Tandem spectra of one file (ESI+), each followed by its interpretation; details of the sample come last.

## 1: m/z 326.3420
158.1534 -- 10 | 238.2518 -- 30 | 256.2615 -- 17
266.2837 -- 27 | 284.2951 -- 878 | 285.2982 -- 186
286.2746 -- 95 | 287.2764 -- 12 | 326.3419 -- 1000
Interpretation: Likely formula C21H43NO ([M+H]+, ion C21H44NO+). Confidence 0.96. Elutes at 355 s.
Possible structures for C21H43NO [M+H]+ (probability): N-propan-2-yloctadecanamide, CCCCCCCCCCCCCCCCCC(=O)NC(C)C: 33%; 16-methyl-N-propan-2-ylheptadecanamide, CC(C)CCCCCCCCCCCCCCC(=O)NC(C)C: 3%; something else: 64%
Peak assignments: 326.3419 C21H44NO+ precursor; 284.2951 C18H38NO+ loss of C3H6

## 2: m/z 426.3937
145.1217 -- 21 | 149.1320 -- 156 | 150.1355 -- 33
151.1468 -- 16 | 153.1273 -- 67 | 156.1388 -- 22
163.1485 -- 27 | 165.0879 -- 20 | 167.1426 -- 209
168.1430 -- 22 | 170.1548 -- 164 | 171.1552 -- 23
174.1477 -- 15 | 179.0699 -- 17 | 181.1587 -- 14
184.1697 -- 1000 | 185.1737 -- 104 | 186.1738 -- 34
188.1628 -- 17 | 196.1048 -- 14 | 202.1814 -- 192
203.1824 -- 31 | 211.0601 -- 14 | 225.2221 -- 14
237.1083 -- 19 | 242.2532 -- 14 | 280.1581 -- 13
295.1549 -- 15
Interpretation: Composition C26H52NO3+; not identified further. Confidence 0.93. Elutes at 363 s.
Peak assignments: 184.1697 C11H22NO+; 167.1426 C11H19O+; 153.1273 C10H17O+; 149.1320 C11H17+

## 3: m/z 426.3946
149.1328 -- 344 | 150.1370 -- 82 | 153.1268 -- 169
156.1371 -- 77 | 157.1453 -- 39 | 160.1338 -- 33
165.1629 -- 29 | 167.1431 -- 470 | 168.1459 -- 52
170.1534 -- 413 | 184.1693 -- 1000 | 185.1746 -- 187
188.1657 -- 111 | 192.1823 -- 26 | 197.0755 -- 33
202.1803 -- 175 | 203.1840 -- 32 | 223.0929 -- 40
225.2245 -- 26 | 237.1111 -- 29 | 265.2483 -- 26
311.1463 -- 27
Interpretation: Composition C26H52NO3+; not identified further. Likely class: Fatty Acyls. Confidence 0.93. Elutes at 364 s.
Peak assignments: 202.1803 C11H24NO2+; 184.1693 C11H22NO+; 170.1534 C10H20NO+; 167.1431 C11H19O+; 153.1268 C10H17O+; 149.1328 C11H17+

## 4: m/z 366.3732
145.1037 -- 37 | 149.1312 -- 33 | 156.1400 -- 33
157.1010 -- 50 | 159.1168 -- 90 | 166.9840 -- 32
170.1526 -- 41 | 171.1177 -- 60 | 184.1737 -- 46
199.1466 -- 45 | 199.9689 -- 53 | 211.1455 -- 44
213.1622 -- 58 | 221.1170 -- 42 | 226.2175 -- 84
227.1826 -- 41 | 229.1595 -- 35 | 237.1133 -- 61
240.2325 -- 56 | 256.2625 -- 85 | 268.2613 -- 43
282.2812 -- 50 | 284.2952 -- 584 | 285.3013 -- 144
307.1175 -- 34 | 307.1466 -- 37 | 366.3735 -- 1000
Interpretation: Composition C24H48NO+; not identified further. Confidence 0.99. Elutes at 368 s.
Peak assignments: 366.3735 C24H48NO+ precursor; 284.2952 C18H38NO+ loss of C6H10; 256.2625 C16H34NO+; 240.2325 C15H30NO+; 226.2175 C14H28NO+

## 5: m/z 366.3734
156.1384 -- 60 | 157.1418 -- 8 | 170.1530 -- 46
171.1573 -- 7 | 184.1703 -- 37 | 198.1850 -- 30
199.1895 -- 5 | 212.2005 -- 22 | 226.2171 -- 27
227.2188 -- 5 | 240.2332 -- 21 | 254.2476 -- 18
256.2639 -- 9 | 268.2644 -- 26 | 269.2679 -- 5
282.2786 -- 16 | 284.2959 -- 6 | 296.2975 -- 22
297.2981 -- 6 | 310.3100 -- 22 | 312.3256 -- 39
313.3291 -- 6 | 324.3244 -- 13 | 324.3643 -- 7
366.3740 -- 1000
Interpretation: Composition C24H48NO+; not identified further. Likely class: Fatty Acyls. Confidence 1.00. Elutes at 396 s.
Peak assignments: 366.3740 C24H48NO+ precursor; 324.3244 C21H42NO+ loss of C3H6; 312.3256 C20H42NO+ loss of C4H6; 310.3100 C20H40NO+ loss of C4H8; 284.2959 C18H38NO+ loss of C6H10; 282.2786 C18H36NO+ loss of C6H12; 268.2644 C17H34NO+ loss of C7H14; 256.2639 C16H34NO+; 254.2476 C16H32NO+; 240.2332 C15H30NO+; 226.2171 C14H28NO+; 212.2005 C13H26NO+; 198.1850 C12H24NO+; 184.1703 C11H22NO+; 170.1530 C10H20NO+; 156.1384 C9H18NO+

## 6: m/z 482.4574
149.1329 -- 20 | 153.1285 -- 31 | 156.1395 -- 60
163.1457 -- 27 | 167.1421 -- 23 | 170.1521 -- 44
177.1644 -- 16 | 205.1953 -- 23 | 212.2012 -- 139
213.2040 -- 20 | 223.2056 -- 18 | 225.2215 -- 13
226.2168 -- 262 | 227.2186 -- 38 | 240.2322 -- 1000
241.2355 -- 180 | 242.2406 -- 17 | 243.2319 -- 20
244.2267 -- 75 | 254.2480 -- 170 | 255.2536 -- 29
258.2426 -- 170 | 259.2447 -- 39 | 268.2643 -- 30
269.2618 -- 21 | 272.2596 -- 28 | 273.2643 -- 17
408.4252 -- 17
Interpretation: Composition C30H60NO3+; not identified further. Likely class: Fatty Acyls. Confidence 0.98. Elutes at 408 s.
Peak assignments: 258.2426 C15H32NO2+; 254.2480 C16H32NO+; 244.2267 C14H30NO2+; 240.2322 C15H30NO+; 226.2168 C14H28NO+; 212.2012 C13H26NO+

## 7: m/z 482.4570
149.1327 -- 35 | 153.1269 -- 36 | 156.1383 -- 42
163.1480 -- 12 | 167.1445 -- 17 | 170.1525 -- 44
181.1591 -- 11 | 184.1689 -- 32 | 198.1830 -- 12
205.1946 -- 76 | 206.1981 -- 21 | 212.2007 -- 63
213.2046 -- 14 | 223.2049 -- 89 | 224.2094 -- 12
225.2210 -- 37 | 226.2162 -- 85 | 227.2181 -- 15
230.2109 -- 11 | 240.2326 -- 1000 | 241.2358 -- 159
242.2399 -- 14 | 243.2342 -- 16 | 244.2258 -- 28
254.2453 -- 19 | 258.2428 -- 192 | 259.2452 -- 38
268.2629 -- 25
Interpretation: Composition C30H60NO3+; not identified further. Likely class: Fatty Acyls. Confidence 0.98. Elutes at 411 s.
Peak assignments: 258.2428 C15H32NO2+; 240.2326 C15H30NO+; 226.2162 C14H28NO+; 223.2049 C15H27O+; 212.2007 C13H26NO+; 205.1946 C15H25+; 156.1383 C9H18NO+

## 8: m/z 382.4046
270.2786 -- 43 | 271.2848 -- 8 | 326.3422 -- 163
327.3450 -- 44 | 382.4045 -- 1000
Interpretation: Likely formula C25H51NO ([M+H]+, ion C25H52NO+). Confidence 0.94. Elutes at 417 s.
Peak assignments: 382.4045 C25H52NO+ precursor; 326.3422 C21H44NO+ loss of C4H8; 270.2786 C17H36NO+

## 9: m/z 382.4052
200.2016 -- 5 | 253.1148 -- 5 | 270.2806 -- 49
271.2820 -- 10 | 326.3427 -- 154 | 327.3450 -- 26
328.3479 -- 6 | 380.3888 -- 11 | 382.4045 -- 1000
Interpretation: Likely formula C25H51NO ([M+H]+, ion C25H52NO+). Confidence 0.94. Elutes at 420 s.
Peak assignments: 382.4045 C25H52NO+ precursor; 326.3427 C21H44NO+ loss of C4H8

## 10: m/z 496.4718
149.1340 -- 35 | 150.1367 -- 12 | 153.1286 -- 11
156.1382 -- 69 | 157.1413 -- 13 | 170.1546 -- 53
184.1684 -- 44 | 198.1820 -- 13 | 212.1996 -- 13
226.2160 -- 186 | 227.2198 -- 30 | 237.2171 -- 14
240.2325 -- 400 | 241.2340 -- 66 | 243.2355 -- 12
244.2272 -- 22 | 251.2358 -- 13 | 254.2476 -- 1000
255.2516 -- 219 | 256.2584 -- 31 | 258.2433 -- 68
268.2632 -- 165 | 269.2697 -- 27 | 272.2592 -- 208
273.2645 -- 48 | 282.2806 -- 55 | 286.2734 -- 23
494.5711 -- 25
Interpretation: Likely formula C31H61NO3 ([M+H]+, ion C31H62NO3+). Likely class: Fatty Acyls. Confidence 0.91. Elutes at 423 s.
Peak assignments: 272.2592 C16H34NO2+; 268.2632 C17H34NO+; 258.2433 C15H32NO2+; 254.2476 C16H32NO+; 240.2325 C15H30NO+; 226.2160 C14H28NO+; 170.1546 C10H20NO+; 156.1382 C9H18NO+

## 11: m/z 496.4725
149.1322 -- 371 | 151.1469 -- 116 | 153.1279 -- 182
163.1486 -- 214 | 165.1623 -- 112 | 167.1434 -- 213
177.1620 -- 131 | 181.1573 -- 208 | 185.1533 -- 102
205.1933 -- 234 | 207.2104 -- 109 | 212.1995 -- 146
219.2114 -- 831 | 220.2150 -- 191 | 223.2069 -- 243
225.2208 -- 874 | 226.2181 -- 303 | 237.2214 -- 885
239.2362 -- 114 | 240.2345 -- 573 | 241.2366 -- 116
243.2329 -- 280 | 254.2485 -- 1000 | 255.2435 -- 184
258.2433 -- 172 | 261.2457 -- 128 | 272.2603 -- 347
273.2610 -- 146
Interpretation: Composition C31H62NO3+; not identified further. Confidence 0.98. Elutes at 442 s.
Peak assignments: 261.2457 C18H31N+•; 258.2433 C15H32NO2+; 254.2485 C16H32NO+; 243.2329 C15H31O2+; 239.2362 C16H31O+; 237.2214 C16H29O+; 225.2208 C15H29O+; 219.2114 C16H27+; 207.2104 C15H27+; 185.1533 C11H21O2+; 167.1434 C11H19O+; 163.1486 C12H19+; 153.1279 C10H17O+; 149.1322 C11H17+

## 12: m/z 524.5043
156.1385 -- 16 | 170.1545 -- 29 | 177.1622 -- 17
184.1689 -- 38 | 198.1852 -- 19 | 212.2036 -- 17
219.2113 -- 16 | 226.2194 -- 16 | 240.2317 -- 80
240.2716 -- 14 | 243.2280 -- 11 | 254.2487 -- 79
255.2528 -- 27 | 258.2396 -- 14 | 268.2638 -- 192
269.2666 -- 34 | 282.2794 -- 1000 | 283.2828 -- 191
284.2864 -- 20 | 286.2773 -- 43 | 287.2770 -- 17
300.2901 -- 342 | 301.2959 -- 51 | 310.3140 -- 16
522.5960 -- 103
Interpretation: Composition C33H66NO3+; not identified further. Confidence 0.99. Elutes at 457 s.
Peak assignments: 300.2901 C18H38NO2+; 282.2794 C18H36NO+; 268.2638 C17H34NO+; 254.2487 C16H32NO+; 240.2317 C15H30NO+

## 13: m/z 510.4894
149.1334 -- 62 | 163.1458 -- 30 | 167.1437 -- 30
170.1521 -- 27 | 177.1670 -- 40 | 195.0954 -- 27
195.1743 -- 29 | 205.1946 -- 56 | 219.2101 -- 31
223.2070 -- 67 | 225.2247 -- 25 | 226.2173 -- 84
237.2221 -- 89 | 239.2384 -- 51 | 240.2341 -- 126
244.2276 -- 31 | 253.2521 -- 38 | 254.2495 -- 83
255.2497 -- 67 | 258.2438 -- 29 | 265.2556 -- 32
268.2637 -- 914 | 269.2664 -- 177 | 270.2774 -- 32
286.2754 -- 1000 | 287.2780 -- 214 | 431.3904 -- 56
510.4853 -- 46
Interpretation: Composition C32H64NO3+; not identified further. Confidence 1.00. Elutes at 458 s.
Peak assignments: 510.4853 C32H64NO3+ precursor; 286.2754 C17H36NO2+; 268.2637 C17H34NO+; 237.2221 C16H29O+; 226.2173 C14H28NO+; 205.1946 C15H25+

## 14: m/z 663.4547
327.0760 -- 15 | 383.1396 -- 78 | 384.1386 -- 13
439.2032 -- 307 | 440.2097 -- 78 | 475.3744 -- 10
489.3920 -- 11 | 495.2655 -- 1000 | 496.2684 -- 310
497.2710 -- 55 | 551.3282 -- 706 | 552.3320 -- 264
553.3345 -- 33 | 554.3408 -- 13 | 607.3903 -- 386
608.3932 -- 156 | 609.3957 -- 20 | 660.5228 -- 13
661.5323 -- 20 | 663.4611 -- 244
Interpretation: Tris(2,4-di-tert-butylphenyl)phosphate, C42H63O4P, [M+H]+, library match (level 2). SMILES CC(C)(C)c1ccc(OP(=O)(Oc2ccc(C(C)(C)C)cc2C(C)(C)C)Oc2ccc(C(C)(C)C)cc2C(C)(C)C)c(C(C)(C)C)c1. Elutes at 460 s.
Peak assignments: 663.4611 C42H64O4P+ precursor; 607.3903 C38H56O4P+ loss of C4H8; 551.3282 C34H48O4P+; 495.2655 C30H40O4P+; 439.2032 C26H32O4P+; 383.1396 C22H24O4P+

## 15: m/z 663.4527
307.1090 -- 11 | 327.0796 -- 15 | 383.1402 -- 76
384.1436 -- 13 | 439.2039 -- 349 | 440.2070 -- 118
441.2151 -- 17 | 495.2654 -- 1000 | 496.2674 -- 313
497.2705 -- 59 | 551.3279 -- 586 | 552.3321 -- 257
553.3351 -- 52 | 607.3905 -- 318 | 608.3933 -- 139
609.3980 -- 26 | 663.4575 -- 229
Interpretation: Putatively Tris(2,4-di-tert-butylphenyl)phosphate (C42H63O4P, [M+H]+): CC(C)(C)c1cc(C(C)(C)C)ccc1OP(=O)(Oc1ccc(C(C)(C)C)cc1C(C)(C)C)Oc1ccc(C(C)(C)C)cc1C(C)(C)C. Belongs to Organic acids and derivatives > Organic phosphoric acids and derivatives. Elutes at 463 s.
Peak assignments: 663.4575 C42H64O4P+ precursor; 607.3905 C38H56O4P+ loss of C4H8; 551.3279 C34H48O4P+; 495.2654 C30H40O4P+; 439.2039 C26H32O4P+; 383.1402 C22H24O4P+

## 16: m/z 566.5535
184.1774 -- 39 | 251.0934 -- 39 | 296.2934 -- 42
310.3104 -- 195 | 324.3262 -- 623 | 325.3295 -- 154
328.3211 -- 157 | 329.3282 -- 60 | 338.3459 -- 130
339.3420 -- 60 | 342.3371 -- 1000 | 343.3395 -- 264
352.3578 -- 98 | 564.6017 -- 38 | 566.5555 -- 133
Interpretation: Likely formula C36H71NO3 ([M+H]+, ion C36H72NO3+). Confidence 0.94. Elutes at 490 s.
Peak assignments: 566.5555 C36H72NO3+ precursor; 352.3578 C23H46NO+; 342.3371 C21H44NO2+; 328.3211 C20H42NO2+; 324.3262 C21H42NO+; 310.3104 C20H40NO+; 296.2934 C19H38NO+

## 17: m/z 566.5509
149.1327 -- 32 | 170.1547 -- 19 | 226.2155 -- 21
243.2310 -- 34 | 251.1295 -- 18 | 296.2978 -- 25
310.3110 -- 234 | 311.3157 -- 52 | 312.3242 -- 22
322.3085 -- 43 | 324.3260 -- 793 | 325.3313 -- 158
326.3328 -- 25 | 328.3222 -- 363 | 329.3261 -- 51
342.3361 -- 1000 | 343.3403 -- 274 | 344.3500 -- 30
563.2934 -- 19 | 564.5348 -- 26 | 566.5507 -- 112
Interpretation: Likely formula C36H71NO3 ([M+H]+, ion C36H72NO3+). Confidence 0.95. Elutes at 495 s.
Peak assignments: 566.5507 C36H72NO3+ precursor; 342.3361 C21H44NO2+; 328.3222 C20H42NO2+; 324.3260 C21H42NO+; 310.3110 C20H40NO+

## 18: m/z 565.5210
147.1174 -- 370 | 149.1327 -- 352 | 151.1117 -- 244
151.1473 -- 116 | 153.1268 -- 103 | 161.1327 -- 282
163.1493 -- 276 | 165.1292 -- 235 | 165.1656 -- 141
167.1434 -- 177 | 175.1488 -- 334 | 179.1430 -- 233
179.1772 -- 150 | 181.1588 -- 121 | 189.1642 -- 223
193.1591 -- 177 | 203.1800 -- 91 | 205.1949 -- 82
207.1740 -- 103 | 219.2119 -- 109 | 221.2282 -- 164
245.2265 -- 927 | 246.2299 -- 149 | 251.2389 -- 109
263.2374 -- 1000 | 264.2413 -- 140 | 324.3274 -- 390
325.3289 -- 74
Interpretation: Composition C36H69O4+; not identified further. Confidence 0.96. Elutes at 541 s.
Peak assignments: 263.2374 C18H31O+; 245.2265 C18H29+; 207.1740 C14H23O+; 205.1949 C15H25+; 203.1800 C15H23+; 193.1591 C13H21O+; 189.1642 C14H21+; 181.1588 C12H21O+; 179.1430 C12H19O+; 175.1488 C13H19+; 167.1434 C11H19O+; 161.1327 C12H17+; 153.1268 C10H17O+; 151.1473 C11H19+; 151.1117 C10H15O+; 149.1327 C11H17+; 147.1174 C11H15+

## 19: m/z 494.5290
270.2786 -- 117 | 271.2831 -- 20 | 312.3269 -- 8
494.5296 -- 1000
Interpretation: Likely formula C33H67NO ([M+H]+, ion C33H68NO+). Confidence 0.95. Elutes at 567 s.
Possible structures for C33H67NO [M+H]+ (probability): CCCCCCCCCCCCCCCCNC(=O)CCCCCCCCCCCCCCCC (in silico): 18%; something else: 82%
Peak assignments: 494.5296 C33H68NO+ precursor; 312.3269 C20H42NO+; 270.2786 C17H36NO+

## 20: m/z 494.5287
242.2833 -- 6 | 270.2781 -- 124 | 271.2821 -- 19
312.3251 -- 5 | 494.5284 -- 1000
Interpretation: Likely formula C33H67NO ([M+H]+, ion C33H68NO+). Confidence 0.95. Elutes at 573 s.
Possible structures for C33H67NO [M+H]+ (probability): CCCCCCCCCCCCCCCCNC(=O)CCCCCCCCCCCCCCCC (in silico): 18%; something else: 82%
Peak assignments: 494.5284 C33H68NO+ precursor; 312.3251 C20H42NO+; 270.2781 C17H36NO+; 242.2833 C16H36N+

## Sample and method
Acquired on: maXis
Material: synthetic acyl ester mixture with fatty acid C15:0
Run type: standard
Method: LC-MS/MS, maXis Q-ToF, positive mode
Study: Synthetic mixtures of acyl esters
Tags: acyl esters, lipid
